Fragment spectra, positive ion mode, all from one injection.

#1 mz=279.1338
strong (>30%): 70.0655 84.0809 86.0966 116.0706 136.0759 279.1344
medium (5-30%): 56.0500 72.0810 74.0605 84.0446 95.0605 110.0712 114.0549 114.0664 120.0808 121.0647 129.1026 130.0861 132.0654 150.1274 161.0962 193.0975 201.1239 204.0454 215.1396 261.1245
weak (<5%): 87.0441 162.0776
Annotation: Fragments: 116.0706 C5H10NO2+, 84.0809 C5H10N+. C14H19N2O4+; most likely C14H18N2O4 as [M+H]+. No structure assigned. RT 0.6 min.
Structure candidates for C14H18N2O4 [M+H]+, most likely first: 10% tyrosyl-proline, NC(Cc1ccc(O)cc1)C(=O)N1CCCC1C(=O)O; 90% none of these

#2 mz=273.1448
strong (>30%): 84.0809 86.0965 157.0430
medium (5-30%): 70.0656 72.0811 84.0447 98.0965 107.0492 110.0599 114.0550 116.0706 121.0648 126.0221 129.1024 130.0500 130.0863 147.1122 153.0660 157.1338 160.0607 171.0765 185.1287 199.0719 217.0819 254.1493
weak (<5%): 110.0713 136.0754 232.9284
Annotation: Assigned ions: 86.0965 C5H12N+, 84.0809 C5H10N+. C12H21N2O5+; most likely C12H20N2O5 as [M+H]+. No structure assigned. Class: Carboxylic acids and derivatives. RT 0.6 min.

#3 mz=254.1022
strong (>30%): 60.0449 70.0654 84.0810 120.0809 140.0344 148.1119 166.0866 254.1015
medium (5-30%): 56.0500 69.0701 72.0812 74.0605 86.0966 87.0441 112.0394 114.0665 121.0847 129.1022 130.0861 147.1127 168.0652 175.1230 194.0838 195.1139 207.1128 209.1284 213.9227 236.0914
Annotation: Fragment formulas: 166.0866 C9H12NO2+, 140.0344 C6H6NO3+, 120.0809 C8H10N+, 84.0810 C5H10N+. C12H16NO5+; most likely C12H15NO5 as [M+H]+. No structure assigned. RT 0.7 min.

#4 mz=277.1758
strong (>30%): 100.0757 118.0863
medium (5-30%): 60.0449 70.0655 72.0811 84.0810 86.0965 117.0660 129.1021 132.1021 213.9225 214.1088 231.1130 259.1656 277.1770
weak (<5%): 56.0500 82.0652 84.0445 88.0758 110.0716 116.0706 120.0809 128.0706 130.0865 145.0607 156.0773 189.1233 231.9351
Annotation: Peaks explained: 118.0863 C5H12NO2+, 100.0757 C5H10NO+, 84.0810 C5H10N+. C12H25N2O5+; most likely C12H24N2O5 as [M+H]+. No structure assigned. Class: Carboxylic acids and derivatives. RT 0.7 min.

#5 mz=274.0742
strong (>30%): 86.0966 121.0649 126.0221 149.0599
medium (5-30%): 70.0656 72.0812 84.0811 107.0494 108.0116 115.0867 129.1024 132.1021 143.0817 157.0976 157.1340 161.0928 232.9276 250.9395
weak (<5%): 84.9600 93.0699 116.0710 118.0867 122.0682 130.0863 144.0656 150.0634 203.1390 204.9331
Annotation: Peaks explained: 126.0221 C2H8NO3S+, 121.0649 C8H9O+. C11H16NO5S+; most likely C11H15NO5S as [M+H]+. No structure assigned. Class: Fatty Acyls. RT 0.8 min.
Structure candidates for C11H15NO5S [M+H]+, most likely first: 19% O=C(CCc1cccc(O)c1)NCCS(=O)(=O)O (in silico); 81% none of these

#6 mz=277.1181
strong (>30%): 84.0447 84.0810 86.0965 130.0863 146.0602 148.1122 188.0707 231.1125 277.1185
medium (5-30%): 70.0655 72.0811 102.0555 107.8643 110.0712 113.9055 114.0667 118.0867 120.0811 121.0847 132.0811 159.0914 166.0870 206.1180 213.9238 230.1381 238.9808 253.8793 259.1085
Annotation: Main product ions: 188.0707 C11H10NO2+, 148.1122 C10H14N+, 146.0602 C9H8NO+, 130.0863 C6H12NO2+, 86.0965 C5H12N+, 84.0810 C5H10N+. C14H17N2O4+; most likely C14H16N2O4 as [M+H]+. No structure assigned. RT 0.9 min.

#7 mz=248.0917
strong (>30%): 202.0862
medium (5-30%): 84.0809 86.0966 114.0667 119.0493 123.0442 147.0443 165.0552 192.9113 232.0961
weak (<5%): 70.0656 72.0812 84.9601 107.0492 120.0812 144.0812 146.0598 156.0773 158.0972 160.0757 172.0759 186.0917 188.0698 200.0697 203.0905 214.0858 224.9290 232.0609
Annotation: Assigned ions: 202.0862 C12H12NO2+, 123.0442 C7H7O2+. C13H14NO4+; most likely C13H13NO4 as [M+H]+. No structure assigned. RT 1.1 min.
Structure candidates for C13H13NO4 [M+H]+, most likely first: 38% 2-(but-2-ynoylamino)-3-(4-hydroxyphenyl)propanoic acid, CC#CC(=O)NC(Cc1ccc(O)cc1)C(=O)O; 62% none of these

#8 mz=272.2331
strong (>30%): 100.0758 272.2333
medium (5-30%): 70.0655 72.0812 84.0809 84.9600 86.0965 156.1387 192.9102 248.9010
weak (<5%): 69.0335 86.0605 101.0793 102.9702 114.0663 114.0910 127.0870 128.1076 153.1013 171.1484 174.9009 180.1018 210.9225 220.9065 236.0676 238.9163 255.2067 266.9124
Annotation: Composition C14H30N3O2+; not identified further. RT 1.1 min.

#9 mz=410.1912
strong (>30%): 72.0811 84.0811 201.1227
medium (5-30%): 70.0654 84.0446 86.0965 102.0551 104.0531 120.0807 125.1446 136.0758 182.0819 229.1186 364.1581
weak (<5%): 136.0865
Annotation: Fragments: 201.1227 C9H17N2O3+, 72.0811 C4H10N+. C19H28N3O7+; most likely C19H27N3O7 as [M+H]+. No structure assigned. Class: Polypeptides. RT 1.2 min.
Structure candidates for C19H27N3O7 [M+H]+, most likely first: 48% Val-Glu-Tyr, CC(C)C(N)C(=O)NC(CCC(=O)O)C(=O)NC(Cc1ccc(O)cc1)C(=O)O; 8% Glu-Val-Tyr, CC(C)C(NC(=O)C(N)CCC(=O)O)C(=O)NC(Cc1ccc(O)cc1)C(=O)O; 44% none of these

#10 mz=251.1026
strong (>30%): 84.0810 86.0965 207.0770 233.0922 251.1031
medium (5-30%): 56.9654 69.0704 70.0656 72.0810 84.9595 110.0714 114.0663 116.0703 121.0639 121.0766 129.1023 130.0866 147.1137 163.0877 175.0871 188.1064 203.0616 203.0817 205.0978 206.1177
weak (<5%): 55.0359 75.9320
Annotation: Fragments: 233.0922 C12H13N2O3+, 207.0770 C10H11N2O3+, 205.0978 C11H13N2O2+, 130.0866 C6H12NO2+, 84.0810 C5H10N+, 70.0656 C4H8N+. Composition C12H15N2O4+; not identified further. RT 1.2 min.

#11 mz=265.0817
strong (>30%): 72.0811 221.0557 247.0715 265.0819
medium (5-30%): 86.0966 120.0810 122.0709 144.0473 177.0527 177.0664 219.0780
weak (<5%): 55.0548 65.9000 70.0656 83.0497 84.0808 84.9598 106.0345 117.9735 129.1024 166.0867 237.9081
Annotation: Peaks explained: 247.0715 C12H11N2O4+, 221.0557 C10H9N2O4+, 177.0664 C9H9N2O2+, 120.0810 C8H10N+. Best ion formula, uncertain: C12H13N2O5+. RT 1.8 min.

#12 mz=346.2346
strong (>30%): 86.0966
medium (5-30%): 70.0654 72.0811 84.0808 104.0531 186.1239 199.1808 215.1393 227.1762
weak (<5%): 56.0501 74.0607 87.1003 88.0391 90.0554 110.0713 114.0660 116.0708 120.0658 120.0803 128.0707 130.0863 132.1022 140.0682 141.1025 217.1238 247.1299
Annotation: Fragments: 215.1393 C10H19N2O3+, 199.1808 C11H23N2O+, 86.0966 C5H12N+. C16H32N3O5+; most likely C16H31N3O5 as [M+H]+. No structure assigned. Class: Polypeptides. RT 1.9 min.

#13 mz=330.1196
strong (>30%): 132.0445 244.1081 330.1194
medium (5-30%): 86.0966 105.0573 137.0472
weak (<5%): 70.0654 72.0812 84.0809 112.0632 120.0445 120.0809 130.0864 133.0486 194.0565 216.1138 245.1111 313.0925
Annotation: Main product ions: 244.1081 C13H14N3O2+, 216.1138 C12H14N3O+, 132.0445 C8H6NO+. Level 4: C15H16N5O4+. RT 2.1 min.

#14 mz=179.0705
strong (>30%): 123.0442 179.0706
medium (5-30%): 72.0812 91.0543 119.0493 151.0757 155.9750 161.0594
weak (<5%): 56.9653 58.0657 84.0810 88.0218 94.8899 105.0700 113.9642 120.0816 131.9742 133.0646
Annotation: Main product ions: 161.0594 C10H9O2+, 151.0757 C9H11O2+, 123.0442 C7H7O2+, 119.0493 C8H7O+, 105.0700 C8H9+, 91.0543 C7H7+. C10H11O3+; most likely C10H10O3 as [M+H]+. No structure assigned. RT 2.1 min.
Structure candidates for C10H10O3 [M+H]+, most likely first: 17% 5,6-dihydroxy-2-methyl-2,3-dihydroinden-1-one, CC1Cc2cc(O)c(O)cc2C1=O; 4% 3-(3,4-dihydroxyphenyl)-2-methylprop-2-enal, CC(C=O)=Cc1ccc(O)c(O)c1; 3% 6,7-dihydroxy-3,4-dihydro-2H-naphthalen-1-one, O=C1CCCc2cc(O)c(O)cc21; 76% none of these

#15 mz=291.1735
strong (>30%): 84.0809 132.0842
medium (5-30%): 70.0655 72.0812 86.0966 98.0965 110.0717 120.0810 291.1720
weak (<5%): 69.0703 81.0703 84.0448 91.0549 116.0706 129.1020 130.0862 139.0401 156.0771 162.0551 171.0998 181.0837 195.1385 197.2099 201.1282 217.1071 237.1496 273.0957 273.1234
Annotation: C13H27N2O3S+; most likely C13H26N2O3S as [M+H]+. No structure assigned. Class: Carboxylic acids and derivatives. RT 2.2 min.

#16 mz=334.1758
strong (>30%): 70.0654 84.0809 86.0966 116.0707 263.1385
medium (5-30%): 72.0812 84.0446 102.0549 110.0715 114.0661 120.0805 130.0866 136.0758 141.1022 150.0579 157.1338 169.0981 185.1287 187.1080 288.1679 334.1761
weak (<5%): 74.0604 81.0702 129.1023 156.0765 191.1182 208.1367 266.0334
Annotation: Assigned ions: 86.0966 C5H12N+, 84.0809 C5H10N+, 70.0654 C4H8N+. Best ion formula, uncertain: C17H24N3O4+. RT 2.2 min.

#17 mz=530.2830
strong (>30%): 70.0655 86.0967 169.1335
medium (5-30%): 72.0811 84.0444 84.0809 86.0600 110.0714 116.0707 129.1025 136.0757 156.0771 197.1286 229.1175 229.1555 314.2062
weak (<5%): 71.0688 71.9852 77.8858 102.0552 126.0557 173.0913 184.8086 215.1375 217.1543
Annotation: C23H40N5O9+; most likely C23H39N5O9 as [M+H]+. No structure assigned. Class: Polypeptides. RT 2.3 min.

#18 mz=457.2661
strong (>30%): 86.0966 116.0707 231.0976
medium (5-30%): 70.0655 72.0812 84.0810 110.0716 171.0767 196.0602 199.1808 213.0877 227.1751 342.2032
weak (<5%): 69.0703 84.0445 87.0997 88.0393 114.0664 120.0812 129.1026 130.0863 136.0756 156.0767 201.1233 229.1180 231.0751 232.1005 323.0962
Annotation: Main product ions: 342.2032 C16H28N3O5+, 231.0976 C9H15N2O5+, 199.1808 C11H23N2O+, 116.0707 C5H10NO2+, 86.0966 C5H12N+, 70.0655 C4H8N+. C21H37N4O7+; most likely C21H36N4O7 as [M+H]+. No structure assigned. RT 2.4 min.

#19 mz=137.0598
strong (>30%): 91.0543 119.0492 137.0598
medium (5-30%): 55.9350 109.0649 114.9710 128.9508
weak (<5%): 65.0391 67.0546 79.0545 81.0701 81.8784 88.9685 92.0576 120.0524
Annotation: Main product ions: 119.0492 C8H7O+, 109.0649 C7H9O+, 91.0543 C7H7+, 81.0701 C6H9+. Composition C8H9O2+; not identified further. May be an in-source fragment. RT 2.5 min.

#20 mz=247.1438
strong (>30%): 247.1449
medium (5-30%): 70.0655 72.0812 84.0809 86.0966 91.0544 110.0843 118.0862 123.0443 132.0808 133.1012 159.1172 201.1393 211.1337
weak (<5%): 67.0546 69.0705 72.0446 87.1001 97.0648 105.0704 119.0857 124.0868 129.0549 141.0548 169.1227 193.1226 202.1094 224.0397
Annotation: Peaks explained: 201.1393 C13H17N2+, 159.1172 C12H15+, 118.0862 C5H12NO2+, 86.0966 C5H12N+, 84.0809 C5H10N+, 70.0655 C4H8N+. Best ion formula, uncertain: C14H19N2O2+. RT 2.5 min.

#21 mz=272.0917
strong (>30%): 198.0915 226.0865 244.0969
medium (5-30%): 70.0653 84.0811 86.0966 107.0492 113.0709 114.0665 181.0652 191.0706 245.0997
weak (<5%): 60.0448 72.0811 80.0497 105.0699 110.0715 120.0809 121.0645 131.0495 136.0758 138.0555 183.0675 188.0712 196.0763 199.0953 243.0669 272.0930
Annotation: Assigned ions: 244.0969 C14H14NO3+, 226.0865 C14H12NO2+, 198.0915 C13H12NO+. C15H14NO4+; most likely C15H13NO4 as [M+H]+. No structure assigned. RT 2.6 min.

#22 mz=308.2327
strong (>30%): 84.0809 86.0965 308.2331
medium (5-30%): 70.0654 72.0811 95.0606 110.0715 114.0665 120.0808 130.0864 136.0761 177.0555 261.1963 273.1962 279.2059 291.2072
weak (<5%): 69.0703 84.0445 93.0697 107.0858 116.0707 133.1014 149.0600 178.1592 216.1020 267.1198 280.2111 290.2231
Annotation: Peaks explained: 291.2072 C17H27N2O2+, 279.2059 C16H27N2O2+, 86.0965 C5H12N+, 84.0809 C5H10N+, 72.0811 C4H10N+, 70.0654 C4H8N+. Best ion formula, uncertain: C17H30N3O2+. RT 2.6 min.
